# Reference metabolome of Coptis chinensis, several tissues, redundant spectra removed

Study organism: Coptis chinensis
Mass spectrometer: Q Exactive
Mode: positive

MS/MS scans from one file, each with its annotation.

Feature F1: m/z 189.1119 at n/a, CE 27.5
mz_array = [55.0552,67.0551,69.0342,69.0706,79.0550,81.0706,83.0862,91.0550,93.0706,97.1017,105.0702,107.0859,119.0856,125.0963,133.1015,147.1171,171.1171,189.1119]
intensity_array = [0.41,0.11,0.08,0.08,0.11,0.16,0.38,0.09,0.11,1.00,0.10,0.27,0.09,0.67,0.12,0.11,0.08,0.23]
label = ["C4H7+","C5H7+","C4H5O+","C5H9+","C6H7+","C6H9+","C6H11+","C7H7+ (C2H10O4 lost)","C7H9+ (C2H8O4 lost)","C7H13+ (C2H4O4 lost)","C8H9+ (CH8O4 lost)","C8H11+ (CH6O4 lost)","","C8H13O+ (CH2O2 + H2O lost)","","","","precursor"]
Call: Likely formula C9H16O4 ([M+H]+, ion C9H17O4+).
Chance of each structure for C9H16O4 [M+H]+: 49% Azelaic acid, O=C(O)CCCCCCCC(=O)O; 3% 3-ethylheptanedioic acid, CCC(CCCC(=O)O)CC(=O)O; 3% 3,4-dimethylheptanedioic acid, CC(CCC(=O)O)C(C)CC(=O)O; 45% other

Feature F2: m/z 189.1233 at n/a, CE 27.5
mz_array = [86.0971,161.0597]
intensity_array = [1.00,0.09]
label = ["C5H12N+",""]
Call: Likely formula C8H16N2O3 ([M+H]+, ion C8H17N2O3+).
Chance of each structure for C8H16N2O3 [M+H]+: 29% Gly-Ile, CCC(C)C(NC(=O)CN)C(=O)O; 3% CCCNC(C)C(=O)NCC(=O)O (in silico); 68% other

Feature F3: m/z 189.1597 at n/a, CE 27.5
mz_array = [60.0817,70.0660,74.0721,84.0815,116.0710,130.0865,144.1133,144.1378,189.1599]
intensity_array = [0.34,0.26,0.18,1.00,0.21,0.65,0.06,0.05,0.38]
label = ["C3H10N+","C4H8N+","","C5H10N+","C5H10NO2+ (C4H11N lost)","C6H12NO2+ (C3H9N lost)","","C8H18NO+ (CH3NO lost)","precursor"]
Call: Composition C9H21N2O2+; not identified further. Likely class: Carboxylic acids and derivatives.

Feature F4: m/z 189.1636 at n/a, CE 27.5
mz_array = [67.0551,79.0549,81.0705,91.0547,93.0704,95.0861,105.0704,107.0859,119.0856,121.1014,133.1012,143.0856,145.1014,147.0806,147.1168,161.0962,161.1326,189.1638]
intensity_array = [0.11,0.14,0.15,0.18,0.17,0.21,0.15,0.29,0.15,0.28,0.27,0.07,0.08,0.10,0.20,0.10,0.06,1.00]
label = ["C5H7+","C6H7+","C6H9+","C7H7+ (C7H14 lost)","C7H9+ (C7H12 lost)","C7H11+ (C7H10 lost)","C8H9+ (C6H12 lost)","C8H11+ (C6H10 lost)","C9H11+ (C5H10 lost)","C9H13+ (C5H8 lost)","C10H13+ (C4H8 lost)","","C11H13+ (C3H8 lost)","","C11H15+ (C3H6 lost)","","C12H17+ (C2H4 lost)","precursor"]
Call: Composition C14H21+; not identified further.

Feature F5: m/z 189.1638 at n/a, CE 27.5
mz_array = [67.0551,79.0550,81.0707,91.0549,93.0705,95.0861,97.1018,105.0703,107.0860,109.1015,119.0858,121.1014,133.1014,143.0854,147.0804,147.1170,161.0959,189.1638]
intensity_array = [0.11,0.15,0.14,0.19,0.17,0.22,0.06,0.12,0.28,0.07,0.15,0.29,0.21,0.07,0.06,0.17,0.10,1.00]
label = ["C5H7+","C6H7+","C6H9+","C7H7+ (C7H14 lost)","C7H9+ (C7H12 lost)","C7H11+ (C7H10 lost)","C7H13+ (C7H8 lost)","C8H9+ (C6H12 lost)","C8H11+ (C6H10 lost)","C8H13+ (C6H8 lost)","C9H11+ (C5H10 lost)","C9H13+ (C5H8 lost)","C10H13+ (C4H8 lost)","","","C11H15+ (C3H6 lost)","","precursor"]
Call: Composition C14H21+; not identified further.

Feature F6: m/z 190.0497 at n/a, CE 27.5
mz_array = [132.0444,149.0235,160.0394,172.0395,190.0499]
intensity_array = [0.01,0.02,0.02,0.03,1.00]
label = ["C8H6NO+ (C2H2O2 lost)","C8H5O3+ (C2H3N lost)","C9H6NO2+ (CH2O lost)","C10H6NO2+ (H2O lost)","precursor"]
Call: Composition C10H8NO3+; not identified further.

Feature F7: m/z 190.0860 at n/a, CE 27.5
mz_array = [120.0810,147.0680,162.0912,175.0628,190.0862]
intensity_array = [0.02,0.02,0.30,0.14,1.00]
label = ["C8H10N+ (C3H2O2 lost)","","C10H12NO+ (CO lost)","C10H9NO2+•","precursor"]
Call: Likely formula C11H11NO2 ([M+H]+, ion C11H12NO2+).
Chance of each structure for C11H11NO2 [M+H]+: 10% 3,3-dimethyl-2-oxo-1H-indole-6-carbaldehyde, CC1(C)C(=O)Nc2cc(C=O)ccc21; 90% other

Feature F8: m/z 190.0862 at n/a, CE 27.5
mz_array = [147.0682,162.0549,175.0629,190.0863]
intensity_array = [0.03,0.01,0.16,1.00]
label = ["C9H9NO+•","","C10H9NO2+•","precursor"]
Call: Likely formula C11H11NO2 ([M+H]+, ion C11H12NO2+).
Chance of each structure for C11H11NO2 [M+H]+: 7% 6-methoxy-2-methyl-1H-quinolin-4-one, COc1ccc2[nH]c(C)cc(=O)c2c1; 3% 2-ethyl-7-hydroxy-1H-quinolin-4-one, CCc1cc(=O)c2ccc(O)cc2[nH]1; 90% other

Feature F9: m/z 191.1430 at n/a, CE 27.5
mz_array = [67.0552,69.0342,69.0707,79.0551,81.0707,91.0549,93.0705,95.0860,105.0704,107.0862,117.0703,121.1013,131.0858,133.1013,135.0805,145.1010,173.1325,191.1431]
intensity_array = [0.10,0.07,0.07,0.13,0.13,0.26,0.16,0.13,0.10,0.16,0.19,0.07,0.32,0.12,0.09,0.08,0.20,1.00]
label = ["C5H7+","C4H5O+","C5H9+","C6H7+","C6H9+","C7H7+","C7H9+ (C6H10O lost)","C7H11+ (C6H8O lost)","C8H9+ (C5H10O lost)","C8H11+ (C5H8O lost)","C9H9+ (C4H10O lost)","C9H13+ (C4H6O lost)","C10H11+ (C3H8O lost)","C10H13+ (C3H6O lost)","C9H11O+ (C4H8 lost)","C11H13+ (C2H6O lost)","C13H17+ (H2O lost)","precursor"]
Call: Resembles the [M+H-2H2O]+ spectrum of Dihydrojasmonic Acid (CCCCCC1C(=O)CCC1CC(=O)O, m/z 177.1274); the precursor differs by +CH2. Ion formula C13H19O+. Suggests one more CH2 (methylated form or homolog). The link is tentative.

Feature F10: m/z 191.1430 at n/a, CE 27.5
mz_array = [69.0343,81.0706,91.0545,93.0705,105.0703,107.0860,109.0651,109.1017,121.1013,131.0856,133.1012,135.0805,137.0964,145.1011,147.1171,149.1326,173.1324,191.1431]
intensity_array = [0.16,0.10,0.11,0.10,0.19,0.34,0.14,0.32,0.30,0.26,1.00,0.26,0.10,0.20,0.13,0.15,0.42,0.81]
label = ["C4H5O+","C6H9+","C7H7+","C7H9+ (C6H10O lost)","C8H9+ (C5H10O lost)","C8H11+ (C5H8O lost)","C7H9O+ (C6H10 lost)","C8H13+ (C5H6O lost)","C9H13+ (C4H6O lost)","C10H11+ (C3H8O lost)","C10H13+ (C3H6O lost)","C9H11O+ (C4H8 lost)","C9H13O+ (C4H6 lost)","C11H13+ (C2H6O lost)","C11H15+ (C2H4O lost)","C11H17+ (C2H2O lost)","C13H17+ (H2O lost)","precursor"]
Call: Composition C13H19O+; not identified further.

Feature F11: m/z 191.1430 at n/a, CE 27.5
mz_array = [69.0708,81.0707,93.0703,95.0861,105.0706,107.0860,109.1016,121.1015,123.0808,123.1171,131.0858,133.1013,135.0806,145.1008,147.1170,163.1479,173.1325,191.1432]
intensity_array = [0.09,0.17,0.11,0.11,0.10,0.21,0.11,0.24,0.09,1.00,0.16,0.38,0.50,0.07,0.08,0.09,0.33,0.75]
label = ["C5H9+","C6H9+","C7H9+ (C6H10O lost)","C7H11+ (C6H8O lost)","C8H9+ (C5H10O lost)","C8H11+ (C5H8O lost)","C8H13+ (C5H6O lost)","C9H13+ (C4H6O lost)","C8H11O+ (C5H8 lost)","C9H15+ (C4H4O lost)","C10H11+ (C3H8O lost)","C10H13+ (C3H6O lost)","C9H11O+ (C4H8 lost)","C11H13+ (C2H6O lost)","C11H15+ (C2H4O lost)","C12H19+ (CO lost)","C13H17+ (H2O lost)","precursor"]
Call: Composition C13H19O+; not identified further.

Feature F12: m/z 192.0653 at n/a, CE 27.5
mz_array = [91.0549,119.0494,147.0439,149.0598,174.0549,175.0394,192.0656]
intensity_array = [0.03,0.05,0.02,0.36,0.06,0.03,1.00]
label = ["C7H7+ benzyl/tropylium","C8H7O+ (C2H3NO2 lost)","C9H7O2+ (CH3NO lost)","C9H9O2+ (HNCO lost)","C10H8NO2+ (H2O lost)","C10H7O3+ (NH3 lost)","precursor"]
Call: Level 2: noroxyhydrastinine | C10H9NO3 | [M+H]+ | C1CNC(=O)c2cc3c(cc21)OCO3

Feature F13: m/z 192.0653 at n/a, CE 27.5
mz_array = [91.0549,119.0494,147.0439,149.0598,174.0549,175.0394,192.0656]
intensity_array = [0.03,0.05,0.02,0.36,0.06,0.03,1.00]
label = ["C7H7+ benzyl/tropylium","C8H7O+ (C2H3NO2 lost)","C9H7O2+ (CH3NO lost)","C9H9O2+ (HNCO lost)","C10H8NO2+ (H2O lost)","C10H7O3+ (NH3 lost)","precursor"]
Call: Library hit: noroxyhydrastinine; C10H9NO3; [M+H]+; O=C1NCCc2cc3c(cc21)OCO3.

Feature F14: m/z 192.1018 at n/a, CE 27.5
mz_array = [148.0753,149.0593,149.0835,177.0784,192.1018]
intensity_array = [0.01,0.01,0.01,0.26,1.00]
label = ["","C9H9O2+ (C2H5N lost)","","C10H11NO2+•","precursor"]
Call: Composition C11H14NO2+; not identified further.

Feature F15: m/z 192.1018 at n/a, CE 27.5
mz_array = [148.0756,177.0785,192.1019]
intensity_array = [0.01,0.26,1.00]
label = ["","C10H11NO2+•","precursor"]
Call: Composition C11H14NO2+; not identified further.

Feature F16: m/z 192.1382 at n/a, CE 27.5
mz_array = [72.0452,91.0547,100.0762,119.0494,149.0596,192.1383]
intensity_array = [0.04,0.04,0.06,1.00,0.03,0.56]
label = ["C3H6NO+","C7H7+ from *c1cccc(C)c1","C5H10NO+ from *C(=O)N(CC)CC","C8H7O+ from *C(=O)c1cccc(C)c1","","precursor"]
Call: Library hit: DEET; C12H17NO; [M+H]+; CCN(CC)C(=O)c1cccc(C)c1.

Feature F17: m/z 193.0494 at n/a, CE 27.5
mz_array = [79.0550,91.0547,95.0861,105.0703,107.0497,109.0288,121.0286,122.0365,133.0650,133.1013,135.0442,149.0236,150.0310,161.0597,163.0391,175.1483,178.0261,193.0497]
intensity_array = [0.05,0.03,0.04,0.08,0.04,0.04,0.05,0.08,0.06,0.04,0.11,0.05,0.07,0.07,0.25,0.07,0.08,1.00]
label = ["C6H7+","C7H7+","","C8H9+ (C2O4 lost)","C7H7O+ (C3H2O3 lost)","C6H5O2+ (C4H4O2 lost)","C7H5O2+ (C3H4O2 lost)","C7H6O2+•","","","C8H7O2+ (C2H2O2 lost)","C8H5O3+ (C2H4O lost)","C8H6O3+•","","C9H7O3+ (CH2O lost)","","C9H6O4+•","precursor"]
Call: Composition C10H9O4+; not identified further.

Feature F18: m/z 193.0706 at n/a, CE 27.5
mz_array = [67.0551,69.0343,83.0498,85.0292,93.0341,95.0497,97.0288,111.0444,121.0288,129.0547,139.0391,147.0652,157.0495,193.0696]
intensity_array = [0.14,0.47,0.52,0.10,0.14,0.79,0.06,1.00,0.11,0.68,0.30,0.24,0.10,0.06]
label = ["C5H7+","C4H5O+","C5H7O+","C4H5O2+","C6H5O+","C6H7O+ (CH6O5 lost)","C5H5O2+ (C2H8O4 lost)","C6H7O2+ (CH6O4 lost)","C7H5O2+ (H8O4 lost)","C6H9O3+ (CH2O2 + H2O lost)","C7H7O3+ (3 H2O lost)","C6H11O4+ (CH2O2 lost)","C7H9O4+ (2 H2O lost)","precursor"]
Call: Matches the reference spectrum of Quinic acid. Formula C7H12O6, ion [M+H]+, structure O=C(O)C1(O)CC(O)C(O)C(O)C1.

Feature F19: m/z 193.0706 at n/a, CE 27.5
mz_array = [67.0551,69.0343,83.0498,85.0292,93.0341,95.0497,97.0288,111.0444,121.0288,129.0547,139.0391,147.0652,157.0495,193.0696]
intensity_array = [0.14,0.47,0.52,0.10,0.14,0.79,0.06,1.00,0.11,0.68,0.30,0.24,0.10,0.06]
label = ["C5H7+","C4H5O+","C5H7O+","C4H5O2+","C6H5O+","C6H7O+ (CH6O5 lost)","C5H5O2+ (C2H8O4 lost)","C6H7O2+ (CH6O4 lost)","C7H5O2+ (H8O4 lost)","C6H9O3+ (CH2O2 + H2O lost)","C7H7O3+ (3 H2O lost)","C6H11O4+ (CH2O2 lost)","C7H9O4+ (2 H2O lost)","precursor"]
Call: [M+H]+ of Quinic acid (C7H12O6); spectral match. O=C(O)C1(O)CC(O)C(O)C(O)C1

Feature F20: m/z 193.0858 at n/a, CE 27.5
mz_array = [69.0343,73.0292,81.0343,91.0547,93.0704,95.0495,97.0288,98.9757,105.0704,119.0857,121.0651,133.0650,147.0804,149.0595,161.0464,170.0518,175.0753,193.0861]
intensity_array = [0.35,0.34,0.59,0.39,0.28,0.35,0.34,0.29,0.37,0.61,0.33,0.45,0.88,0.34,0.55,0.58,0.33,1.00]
label = ["C4H5O+","C3H5O2+","C5H5O+","C7H7+","C7H9+","C6H7O+ (C5H6O2 lost)","C5H5O2+ (C6H8O lost)","","C8H9+ (C3H4O3 lost)","C9H11+ (C2H2O3 lost)","C8H9O+ (C3H4O2 lost)","C9H9O+ (C2H4O2 lost)","C10H11O+ (CH2O2 lost)","C9H9O2+ (C2H4O lost)","","","C11H11O2+ (H2O lost)","precursor"]
Call: Composition C11H13O3+; not identified further.

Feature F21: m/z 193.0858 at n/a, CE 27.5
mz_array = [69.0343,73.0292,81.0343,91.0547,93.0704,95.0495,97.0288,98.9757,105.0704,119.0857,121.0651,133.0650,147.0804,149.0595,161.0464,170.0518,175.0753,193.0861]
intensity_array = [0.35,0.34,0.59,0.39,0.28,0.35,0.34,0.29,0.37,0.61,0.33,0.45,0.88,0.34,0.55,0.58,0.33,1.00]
label = ["C4H5O+","C3H5O2+","C5H5O+","C7H7+","C7H9+","C6H7O+ (C5H6O2 lost)","C5H5O2+ (C6H8O lost)","","C8H9+ (C3H4O3 lost)","C9H11+ (C2H2O3 lost)","C8H9O+ (C3H4O2 lost)","C9H9O+ (C2H4O2 lost)","C10H11O+ (CH2O2 lost)","C9H9O2+ (C2H4O lost)","","","C11H11O2+ (H2O lost)","precursor"]
Call: Composition C11H13O3+; not identified further.

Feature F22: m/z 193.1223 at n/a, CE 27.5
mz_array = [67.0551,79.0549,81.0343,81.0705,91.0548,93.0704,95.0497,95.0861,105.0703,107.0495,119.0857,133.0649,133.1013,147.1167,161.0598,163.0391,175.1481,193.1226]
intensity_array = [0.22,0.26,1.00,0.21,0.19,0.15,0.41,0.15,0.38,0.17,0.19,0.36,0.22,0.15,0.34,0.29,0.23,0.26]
label = ["C5H7+","C6H7+","C5H5O+","C6H9+","C7H7+","C7H9+","C6H7O+ (C6H10O lost)","C7H11+ (C5H6O2 lost)","C8H9+ (C4H8O2 lost)","C7H7O+ (C5H10O lost)","C9H11+ (C3H6O2 lost)","C9H9O+ (C3H8O lost)","C10H13+ (C2H4O2 lost)","C11H15+ (CH2O2 lost)","","","","precursor"]
Call: Composition C12H17O2+; not identified further.

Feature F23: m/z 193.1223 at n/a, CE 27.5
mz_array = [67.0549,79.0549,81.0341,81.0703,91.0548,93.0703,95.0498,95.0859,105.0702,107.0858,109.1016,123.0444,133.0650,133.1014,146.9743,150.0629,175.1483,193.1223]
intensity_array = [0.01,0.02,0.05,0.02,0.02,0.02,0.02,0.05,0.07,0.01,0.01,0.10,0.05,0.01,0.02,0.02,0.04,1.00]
label = ["C5H7+","C6H7+","C5H5O+","C6H9+","C7H7+","C7H9+","C6H7O+ (C6H10O lost)","C7H11+ (C5H6O2 lost)","C8H9+ (C4H8O2 lost)","C8H11+ (C4H6O2 lost)","C8H13+ (C4H4O2 lost)","C7H7O2+ (C5H10 lost)","C9H9O+ (C3H8O lost)","C10H13+ (C2H4O2 lost)","","","","precursor"]
Call: Composition C12H17O2+; not identified further.

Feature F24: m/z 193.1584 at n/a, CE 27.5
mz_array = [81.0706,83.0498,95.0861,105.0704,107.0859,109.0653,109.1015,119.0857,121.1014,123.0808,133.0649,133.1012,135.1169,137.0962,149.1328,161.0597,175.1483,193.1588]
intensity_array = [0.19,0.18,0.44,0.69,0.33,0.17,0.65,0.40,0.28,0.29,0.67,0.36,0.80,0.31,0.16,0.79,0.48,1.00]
label = ["C6H9+","C5H7O+","C7H11+ (C6H10O lost)","C8H9+ (C5H12O lost)","C8H11+ (C5H10O lost)","C7H9O+ (C6H12 lost)","C8H13+ (C5H8O lost)","C9H11+ (C4H10O lost)","C9H13+ (C4H8O lost)","C8H11O+ (C5H10 lost)","","C10H13+ (C3H8O lost)","C10H15+ (C3H6O lost)","C9H13O+ (C4H8 lost)","C11H17+ (C2H4O lost)","","C13H19+ (H2O lost)","precursor"]
Call: Composition C13H21O+; not identified further.

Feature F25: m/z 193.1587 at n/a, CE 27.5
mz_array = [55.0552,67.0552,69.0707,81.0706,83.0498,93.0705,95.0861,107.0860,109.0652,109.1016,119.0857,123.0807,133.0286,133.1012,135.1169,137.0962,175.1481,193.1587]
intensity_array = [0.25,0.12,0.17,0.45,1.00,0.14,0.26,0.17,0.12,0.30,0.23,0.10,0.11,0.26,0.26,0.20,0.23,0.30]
label = ["C4H7+","C5H7+","C5H9+","C6H9+","C5H7O+","C7H9+","C7H11+ (C6H10O lost)","C8H11+ (C5H10O lost)","C7H9O+ (C6H12 lost)","C8H13+ (C5H8O lost)","C9H11+ (C4H10O lost)","C8H11O+ (C5H10 lost)","","C10H13+ (C3H8O lost)","C10H15+ (C3H6O lost)","C9H13O+ (C4H8 lost)","C13H19+ (H2O lost)","precursor"]
Call: Level 3: related to the [M+H-2H2O]+ ion of 12-Hydroxy lauric acid, O=C(O)CCCCCCCCCCCO, with +C (+12.0000 Da). Ion formula C13H21O+. Treat the relationship as a lead only.

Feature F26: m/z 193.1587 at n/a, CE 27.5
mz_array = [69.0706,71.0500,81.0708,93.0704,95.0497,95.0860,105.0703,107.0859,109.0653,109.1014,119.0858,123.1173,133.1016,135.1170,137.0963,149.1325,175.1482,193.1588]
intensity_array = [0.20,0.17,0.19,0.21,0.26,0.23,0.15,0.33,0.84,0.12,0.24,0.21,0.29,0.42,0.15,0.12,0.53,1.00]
label = ["C5H9+","C4H7O+","C6H9+","C7H9+","C6H7O+ (C7H14 lost)","C7H11+ (C6H10O lost)","C8H9+ (C5H12O lost)","C8H11+ (C5H10O lost)","C7H9O+ (C6H12 lost)","C8H13+ (C5H8O lost)","C9H11+ (C4H10O lost)","C9H15+ (C4H6O lost)","C10H13+ (C3H8O lost)","C10H15+ (C3H6O lost)","C9H13O+ (C4H8 lost)","C11H17+ (C2H4O lost)","C13H19+ (H2O lost)","precursor"]
Call: Composition C13H21O+; not identified further.
Chance of each structure for C13H20O [M+H]+: 39% Ionone, CC(=O)C=CC1C(C)=CCCC1(C)C; 10% pseudoionone, CC(=O)C=CC=C(C)CCC=C(C)C; 4% 7-methyl-4-propan-2-yl-1,3,3a,4,5,7a-hexahydroinden-2-one, CC1=CCC(C(C)C)C2CC(=O)CC12; 47% other

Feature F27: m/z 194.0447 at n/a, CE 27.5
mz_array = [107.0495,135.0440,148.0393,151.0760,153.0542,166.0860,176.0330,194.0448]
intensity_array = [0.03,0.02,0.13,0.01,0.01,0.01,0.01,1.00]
label = ["C7H7O+ (C2HNO3 lost)","C8H7O2+ (CHNO2 lost)","C8H6NO2+ (CH2O2 lost)","","","","","precursor"]
Call: Likely formula C9H7NO4 ([M+H]+, ion C9H8NO4+).
Chance of each structure for C9H7NO4 [M+H]+: 39% Dopachrome, O=C1C=C2CC(C(=O)O)NC2=CC1=O; 61% other

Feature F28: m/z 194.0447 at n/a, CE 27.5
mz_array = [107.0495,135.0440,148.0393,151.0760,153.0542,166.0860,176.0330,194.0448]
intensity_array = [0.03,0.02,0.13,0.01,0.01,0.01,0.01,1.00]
label = ["C7H7O+ (C2HNO3 lost)","C8H7O2+ (CHNO2 lost)","C8H6NO2+ (CH2O2 lost)","","","","","precursor"]
Call: Likely formula C9H7NO4 ([M+H]+, ion C9H8NO4+).
Chance of each structure for C9H7NO4 [M+H]+: 39% Dopachrome, O=C1C=C2CC(C(=O)O)NC2=CC1=O; 61% other

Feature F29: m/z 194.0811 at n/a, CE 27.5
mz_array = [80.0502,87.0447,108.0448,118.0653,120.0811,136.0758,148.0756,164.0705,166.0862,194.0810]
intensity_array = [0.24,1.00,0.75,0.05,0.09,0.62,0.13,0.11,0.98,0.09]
label = ["C5H6N+","C4H7O2+","C6H6NO+ (C4H6O2 lost)","C8H8N+ (C2H4O3 lost)","C8H10N+ (C2H2O3 lost)","C8H10NO+ (C2H2O2 lost)","C9H10NO+ (CH2O2 lost)","C9H10NO2+ (CH2O lost)","C9H12NO2+ (CO lost)","precursor"]
Call: Composition C10H12NO3+; not identified further.
Chance of each structure: 49% 4-[2-formyl-5-(hydroxymethyl)pyrrol-1-yl]butanoic acid, O=Cc1ccc(CO)n1CCCC(=O)O as [M+H-H2O]+; 9% CCC1C(=O)OCc2ccc(C=O)n21 as [M+H]+; 42% other
